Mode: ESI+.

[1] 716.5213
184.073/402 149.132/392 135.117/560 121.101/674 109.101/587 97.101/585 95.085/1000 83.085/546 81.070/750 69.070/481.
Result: Ion formula C39H75NO8P+; adduct and structure open. tR 1334 s.
Fragment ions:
69.070 C5H9+
81.070 C6H9+
83.085 C6H11+
95.085 C7H11+
97.101 C7H13+
109.101 C8H13+
121.101 C9H13+
135.117 C10H15+
149.132 C11H17+
184.073 C5H15NO4P+

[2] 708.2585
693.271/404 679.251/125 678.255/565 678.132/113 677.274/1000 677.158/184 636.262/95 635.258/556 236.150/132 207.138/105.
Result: No annotation. tR 1337 s.

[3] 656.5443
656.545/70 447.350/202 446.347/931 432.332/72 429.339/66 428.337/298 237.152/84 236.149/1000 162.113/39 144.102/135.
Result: [M+H]+ of DGTS 28:0, C38H73NO7 (rule-based lipid annotation). Only the total of carbons and double bonds is known. tR 1338 s.
Fragment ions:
144.102 C7H14NO2+
236.149 C10H22NO5+
428.337 C24H46NO5+
432.332 C23H46NO6+
446.347 C24H48NO6+
656.545 C38H74NO7+ precursor

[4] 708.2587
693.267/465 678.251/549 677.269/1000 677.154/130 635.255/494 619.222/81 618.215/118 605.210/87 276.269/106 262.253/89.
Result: Not annotated. tR 1340 s.

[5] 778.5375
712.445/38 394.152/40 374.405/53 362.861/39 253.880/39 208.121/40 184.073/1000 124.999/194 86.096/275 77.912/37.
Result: Level 3: PC 36:6 | C44H76NO8P | [M+H]+. tR 1341 s.
Fragment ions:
86.096 C5H12N+
124.999 C2H6O4P+
184.073 C5H15NO4P+

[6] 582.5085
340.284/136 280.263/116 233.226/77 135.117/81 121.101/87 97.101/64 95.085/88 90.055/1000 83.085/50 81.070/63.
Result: Ion formula C35H68NO5+; adduct and structure open. tR 1342 s.
Fragment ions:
81.070 C6H9+
83.085 C6H11+
90.055 C3H8NO2+
95.085 C7H11+
97.101 C7H13+
121.101 C9H13+
135.117 C10H15+
233.226 C17H29+
280.263 C18H34NO+
340.284 C20H38NO3+

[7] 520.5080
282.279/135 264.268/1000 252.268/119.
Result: ceramide; Cer 18:1;O2/16:0; C34H67NO3; [M+H-H2O]+. tR 1344 s.
Fragment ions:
252.268 C17H34N+
264.268 C18H34N+
282.279 C18H36NO+

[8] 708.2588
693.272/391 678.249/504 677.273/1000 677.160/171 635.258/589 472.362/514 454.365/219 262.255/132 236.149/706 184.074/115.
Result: Not annotated. tR 1348 s.

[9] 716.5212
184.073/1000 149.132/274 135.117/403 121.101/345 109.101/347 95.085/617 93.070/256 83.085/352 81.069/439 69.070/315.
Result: Ion formula C39H75NO8P+; adduct and structure open. tR 1362 s.
Fragment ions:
69.070 C5H9+
81.069 C6H9+
83.085 C6H11+
93.070 C7H9+
95.085 C7H11+
109.101 C8H13+
121.101 C9H13+
135.117 C10H15+
149.132 C11H17+
184.073 C5H15NO4P+

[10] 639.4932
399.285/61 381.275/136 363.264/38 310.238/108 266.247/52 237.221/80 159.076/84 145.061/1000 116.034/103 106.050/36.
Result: C36H67N2O7+; most likely C36H66N2O7 as [M+H]+. No structure assigned. Class: Carboxylic acids and derivatives. tR 1363 s.
Structure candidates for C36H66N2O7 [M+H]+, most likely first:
CC(C)CCCCCCCC=CCCC(=O)OC(CCCCCCCCCCC(C)C)CC(=O)NCC(=O)NC(CO)C(=O)O (50%)
CCCCCC=CCCCCCCCC(=O)OC(CCCCCCCC)CCCCCCC(=O)NCC(=O)NC(CO)C(=O)O (14%)
something else (36%)
Fragment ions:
116.034 C4H6NO3+
145.061 C5H9N2O3+
159.076 C6H11N2O3+
237.221 C16H29O+
266.247 C17H32NO+
310.238 C18H32NO3+
381.275 C21H37N2O4+
399.285 C21H39N2O5+

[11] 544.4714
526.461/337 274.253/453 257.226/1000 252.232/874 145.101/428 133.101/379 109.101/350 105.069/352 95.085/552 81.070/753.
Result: Ion formula C35H62NO3+; adduct and structure open. tR 1371 s.
Fragment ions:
81.070 C6H9+
95.085 C7H11+
105.069 C8H9+
109.101 C8H13+
133.101 C10H13+
145.101 C11H13+
252.232 C16H30NO+
257.226 C19H29+
274.253 C19H32N+
526.461 C35H60NO2+ (H2O lost)

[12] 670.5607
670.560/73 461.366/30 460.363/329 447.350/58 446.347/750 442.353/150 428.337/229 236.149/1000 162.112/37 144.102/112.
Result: DGTS or DGTA betaine lipid; DGTS 29:0; C39H75NO7; [M+H]+. Only the total of carbons and double bonds is known. tR 1372 s.
Fragment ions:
144.102 C7H14NO2+
236.149 C10H22NO5+
428.337 C24H46NO5+
442.353 C25H48NO5+
446.347 C24H48NO6+
460.363 C25H50NO6+
670.560 C39H76NO7+ precursor

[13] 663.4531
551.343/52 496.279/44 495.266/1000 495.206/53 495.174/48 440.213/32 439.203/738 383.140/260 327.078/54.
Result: No annotation. tR 1373 s.

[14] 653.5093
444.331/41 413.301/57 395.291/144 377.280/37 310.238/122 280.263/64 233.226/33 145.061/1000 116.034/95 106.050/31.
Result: C37H69N2O7+; most likely C37H68N2O7 as [M+H]+. No structure assigned. tR 1377 s.
Structure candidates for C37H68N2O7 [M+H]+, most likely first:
CC(C)CCCCCCCC=CCCC(=O)OC(CCCCCCCCCCCC(C)C)CC(=O)NCC(=O)NC(CO)C(=O)O (46%)
CCCCCC=CCCCCCCCC(=O)OC(CCCCCCCC)CCCCCCCC(=O)NCC(=O)NC(CO)C(=O)O (9%)
something else (45%)
Fragment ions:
116.034 C4H6NO3+
145.061 C5H9N2O3+
280.263 C18H34NO+
310.238 C18H32NO3+
395.291 C22H39N2O4+
413.301 C22H41N2O5+
444.331 C24H46NO6+

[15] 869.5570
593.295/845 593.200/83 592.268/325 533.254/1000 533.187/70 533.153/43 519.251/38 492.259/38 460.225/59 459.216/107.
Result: Not annotated. tR 1394 s.

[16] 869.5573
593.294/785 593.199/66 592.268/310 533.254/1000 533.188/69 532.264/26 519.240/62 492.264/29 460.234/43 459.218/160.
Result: Unassigned. tR 1395 s.

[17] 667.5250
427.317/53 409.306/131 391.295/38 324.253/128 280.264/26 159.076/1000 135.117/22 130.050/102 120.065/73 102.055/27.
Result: C38H71N2O7+; most likely C38H70N2O7 as [M+H]+. No structure assigned. tR 1400 s.
Structure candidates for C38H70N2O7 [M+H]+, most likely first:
COC(=O)C(CO)NC(=O)CNC(=O)CC(CCCCCCCCCCCC(C)C)OC(=O)CCC=CCCCCCCCC(C)C (30%)
CC(C)CCCCCCCC=CCCC(=O)OC(CCCCCCCCCCCC(C)C)CC(=O)NCC(=O)NC(C(=O)O)C(C)O (in silico) (4%)
something else (66%)
Fragment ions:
120.065 C4H10NO3+
130.050 C5H8NO3+
159.076 C6H11N2O3+
324.253 C19H34NO3+
409.306 C23H41N2O4+
427.317 C23H43N2O5+

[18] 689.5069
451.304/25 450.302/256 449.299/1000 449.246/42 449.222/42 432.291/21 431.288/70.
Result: C38H70N2NaO7+; most likely C38H70N2O7 as [M+Na]+. No structure assigned. tR 1401 s.
Structure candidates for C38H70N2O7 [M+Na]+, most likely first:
COC(=O)C(CO)NC(=O)CNC(=O)CC(CCCCCCCCCCCC(C)C)OC(=O)CCC=CCCCCCCCC(C)C (30%)
CCCCCC=CCCCCCCCC(=O)OC(CCCCCCCCC)CCCCCCCC(=O)NCC(=O)NC(CO)C(=O)O (12%)
CC(C)CCCCCCCC=CCCC(=O)OC(CCCCCCCCCCCC(C)C)CC(=O)NCCC(=O)NC(CO)C(=O)O (in silico) (4%)
something else (54%)
Fragment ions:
431.288 C23H40N2NaO4+

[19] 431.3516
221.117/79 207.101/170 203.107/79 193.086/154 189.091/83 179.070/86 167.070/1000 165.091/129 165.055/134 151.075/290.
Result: Ion formula C28H47O3+; adduct and structure open. Class: Prenol lipids. tR 1404 s.
Fragment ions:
151.075 C9H11O2+
165.055 C9H9O3+
165.091 C10H13O2+
167.070 C9H11O3+
179.070 C10H11O3+
189.091 C12H13O2+
193.086 C11H13O3+
203.107 C13H15O2+
207.101 C12H15O3+
221.117 C13H17O3+

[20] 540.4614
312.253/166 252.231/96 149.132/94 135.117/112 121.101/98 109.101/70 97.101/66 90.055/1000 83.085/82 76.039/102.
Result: Ion formula C32H62NO5+; adduct and structure open. tR 1422 s.
Fragment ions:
76.039 C2H6NO2+
83.085 C6H11+
90.055 C3H8NO2+
97.101 C7H13+
109.101 C8H13+
121.101 C9H13+
135.117 C10H15+
149.132 C11H17+
252.231 C16H30NO+
312.253 C18H34NO3+

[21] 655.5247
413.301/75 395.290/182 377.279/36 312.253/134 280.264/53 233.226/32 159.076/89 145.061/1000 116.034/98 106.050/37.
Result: C37H71N2O7+; most likely C37H70N2O7 as [M+H]+. No structure assigned. tR 1423 s.
Structure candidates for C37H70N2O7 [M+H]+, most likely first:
CC(C)CCCCCCCCCCCC(=O)OC(CCCCCCCCCCCC(C)C)CC(=O)NCC(=O)NC(CO)C(=O)O (49%)
NAGlySer 15:0/17:0, CCCCCCCCCCCCCCC(=O)OC(CCCCCCCC)CCCCCCCC(=O)NCC(=O)NC(CO)C(=O)O (8%)
something else (43%)
Fragment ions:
116.034 C4H6NO3+
145.061 C5H9N2O3+
159.076 C6H11N2O3+
280.264 C18H34NO+
312.253 C18H34NO3+
395.290 C22H39N2O4+
413.301 C22H41N2O5+

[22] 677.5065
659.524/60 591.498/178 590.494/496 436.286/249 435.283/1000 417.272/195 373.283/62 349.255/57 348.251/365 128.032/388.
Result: C37H70N2NaO7+; most likely C37H70N2O7 as [M+Na]+. No structure assigned. tR 1423 s.
Structure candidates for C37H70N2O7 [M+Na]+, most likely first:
CC(C)CCCCCCCCCCCC(=O)OC(CCCCCCCCCCCC(C)C)CC(=O)NCC(=O)NC(CO)C(=O)O (49%)
NAGlySer 15:0/17:0, CCCCCCCCCCCCCCC(=O)OC(CCCCCCCC)CCCCCCCC(=O)NCC(=O)NC(CO)C(=O)O (6%)
CCCC(C)CCCCCCCCCC(CC(=O)NCC(=O)NC(CO)C(=O)O)OC(=O)CCCCCCCCCCCC(C)C (5%)
something else (40%)
Fragment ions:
128.032 C3H7NNaO3+
348.251 C19H35NNaO3+
373.283 C21H38N2NaO2+
417.272 C22H38N2NaO4+
435.283 C22H40N2NaO5+

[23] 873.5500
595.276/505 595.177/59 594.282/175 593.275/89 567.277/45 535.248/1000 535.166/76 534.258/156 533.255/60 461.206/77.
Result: Unknown. tR 1448 s.

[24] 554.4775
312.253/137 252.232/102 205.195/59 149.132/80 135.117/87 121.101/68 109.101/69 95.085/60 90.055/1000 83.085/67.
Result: Ion formula C33H64NO5+; adduct and structure open. Class: Carboxylic acids and derivatives. tR 1449 s.
Fragment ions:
83.085 C6H11+
90.055 C3H8NO2+
95.085 C7H11+
109.101 C8H13+
121.101 C9H13+
135.117 C10H15+
149.132 C11H17+
205.195 C15H25+
252.232 C16H30NO+
312.253 C18H34NO3+

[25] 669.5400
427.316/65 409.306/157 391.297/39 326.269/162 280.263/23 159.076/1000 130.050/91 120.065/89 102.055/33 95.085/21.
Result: C38H73N2O7+; most likely C38H72N2O7 as [M+H]+. No structure assigned. Class: Carboxylic acids and derivatives. tR 1451 s.
Structure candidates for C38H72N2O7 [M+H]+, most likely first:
CC(C)CCCCCCCCCCCC(=O)OC(CCCCCCCCCCCC(C)C)CC(=O)NCC(=O)NC(C(=O)O)C(C)O (30%)
something else (70%)
Fragment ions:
120.065 C4H10NO3+
130.050 C5H8NO3+
159.076 C6H11N2O3+
326.269 C19H36NO3+
409.306 C23H41N2O4+
427.316 C23H43N2O5+

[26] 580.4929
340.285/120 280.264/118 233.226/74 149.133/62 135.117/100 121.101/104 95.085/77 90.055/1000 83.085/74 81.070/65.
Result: Ion formula C35H66NO5+; adduct and structure open. Class: Carboxylic acids and derivatives. tR 1457 s.
Fragment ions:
81.070 C6H9+
83.085 C6H11+
90.055 C3H8NO2+
95.085 C7H11+
121.101 C9H13+
135.117 C10H15+
149.133 C11H17+
233.226 C17H29+
280.264 C18H34NO+
340.285 C20H38NO3+

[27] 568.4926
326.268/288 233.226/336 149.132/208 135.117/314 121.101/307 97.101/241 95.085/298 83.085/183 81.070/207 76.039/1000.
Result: Ion formula C34H66NO5+; adduct and structure open. tR 1468 s.
Fragment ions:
76.039 C2H6NO2+
81.070 C6H9+
83.085 C6H11+
95.085 C7H11+
97.101 C7H13+
121.101 C9H13+
135.117 C10H15+
149.132 C11H17+
233.226 C17H29+
326.268 C19H36NO3+

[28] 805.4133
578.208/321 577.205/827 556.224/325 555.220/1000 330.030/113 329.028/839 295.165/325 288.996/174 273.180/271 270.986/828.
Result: Unknown. tR 1483 s.

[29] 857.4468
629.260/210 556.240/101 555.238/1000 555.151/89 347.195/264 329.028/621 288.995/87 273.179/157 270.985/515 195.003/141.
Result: Unassigned. tR 1483 s.

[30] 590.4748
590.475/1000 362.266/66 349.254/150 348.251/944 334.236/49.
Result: C34H65NNaO5+; most likely C34H65NO5 as [M+Na]+. No structure assigned. tR 1488 s.
Structure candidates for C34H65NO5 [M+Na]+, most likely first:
CC(C)CCCCCCCCCCCC(=O)OC(CCCCCCCCCCCC(C)C)CC(=O)NCC(=O)O (30%)
NAGly 15:0/17:0, CCCCCCCCCCCCCCC(=O)OC(CCCCCCCC)CCCCCCCC(=O)NCC(=O)O (19%)
CCCCCCCCCCCCCCC(CC(=O)NCC(=O)O)OC(=O)CCCCCCCCCCCC(C)C (6%)
something else (45%)
Fragment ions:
348.251 C19H35NNaO3+
362.266 C20H37NNaO3+
590.475 C34H65NNaO5+ precursor

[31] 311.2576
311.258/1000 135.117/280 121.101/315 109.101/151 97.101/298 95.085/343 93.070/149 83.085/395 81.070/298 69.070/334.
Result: Ion formula C19H35O3+; adduct and structure open. tR 1493 s.
Fragment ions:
69.070 C5H9+
81.070 C6H9+
83.085 C6H11+
93.070 C7H9+
95.085 C7H11+
97.101 C7H13+
109.101 C8H13+
121.101 C9H13+ (C10H22O3 lost)
135.117 C10H15+ (C9H20O3 lost)
311.258 C19H35O3+ precursor

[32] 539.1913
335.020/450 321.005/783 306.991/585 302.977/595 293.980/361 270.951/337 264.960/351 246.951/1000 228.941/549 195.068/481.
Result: Unknown. tR 1497 s.

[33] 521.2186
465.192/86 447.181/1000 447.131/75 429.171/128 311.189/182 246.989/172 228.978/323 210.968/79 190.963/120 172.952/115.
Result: Unassigned. tR 1499 s.

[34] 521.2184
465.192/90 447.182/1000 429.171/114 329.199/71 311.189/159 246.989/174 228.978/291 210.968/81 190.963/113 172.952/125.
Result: Unknown. tR 1501 s.

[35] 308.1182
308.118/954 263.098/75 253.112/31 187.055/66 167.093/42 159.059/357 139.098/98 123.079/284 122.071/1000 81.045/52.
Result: Ion formula C13H18N5O2S+; adduct and structure open. tR 1520 s.
Fragment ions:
81.045 C4H5N2+
122.071 C6H8N3+ (C7H10N2O2S lost)
123.079 C6H9N3+•
139.098 C6H11N4+ (C7H7NO2S lost)
159.059 C6H11N2OS+ (C7H7N3O lost)
167.093 C7H11N4O+ (C6H7NOS lost)
308.118 C13H18N5O2S+ precursor

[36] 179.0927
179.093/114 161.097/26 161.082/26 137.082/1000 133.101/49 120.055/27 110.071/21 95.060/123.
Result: Ion formula C8H11N4O+; adduct and structure open. tR 1528 s.
Fragment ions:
95.060 C5H7N2+ (C3H4N2O lost)
137.082 C6H9N4+ (C2H2O lost)
179.093 C8H11N4O+ precursor

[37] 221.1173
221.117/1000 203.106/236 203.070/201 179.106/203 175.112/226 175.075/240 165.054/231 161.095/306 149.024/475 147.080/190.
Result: Ion formula C13H17O3+; adduct and structure open. tR 1579 s.
Fragment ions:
147.080 C10H11O+ (C3H6O2 lost)
149.024 C8H5O3+ (C5H12 lost)
161.095 C11H13O+ (C2H4O2 lost)
165.054 C9H9O3+ (C4H8 lost)
175.075 C11H11O2+ (C2H6O lost)
175.112 C12H15O+ (CH2O2 lost)
179.106 C11H15O2+ (C2H2O lost)
203.106 C13H15O2+ (H2O lost)
221.117 C13H17O3+ precursor

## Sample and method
Source given for the study: environmental samples
Instrument: Q Exactive
Preparation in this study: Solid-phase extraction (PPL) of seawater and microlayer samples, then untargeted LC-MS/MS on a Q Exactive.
Material: total organic matter
Setting: seaspray mesocosm
Extract: solid-phase extraction (PPL)
Dataset: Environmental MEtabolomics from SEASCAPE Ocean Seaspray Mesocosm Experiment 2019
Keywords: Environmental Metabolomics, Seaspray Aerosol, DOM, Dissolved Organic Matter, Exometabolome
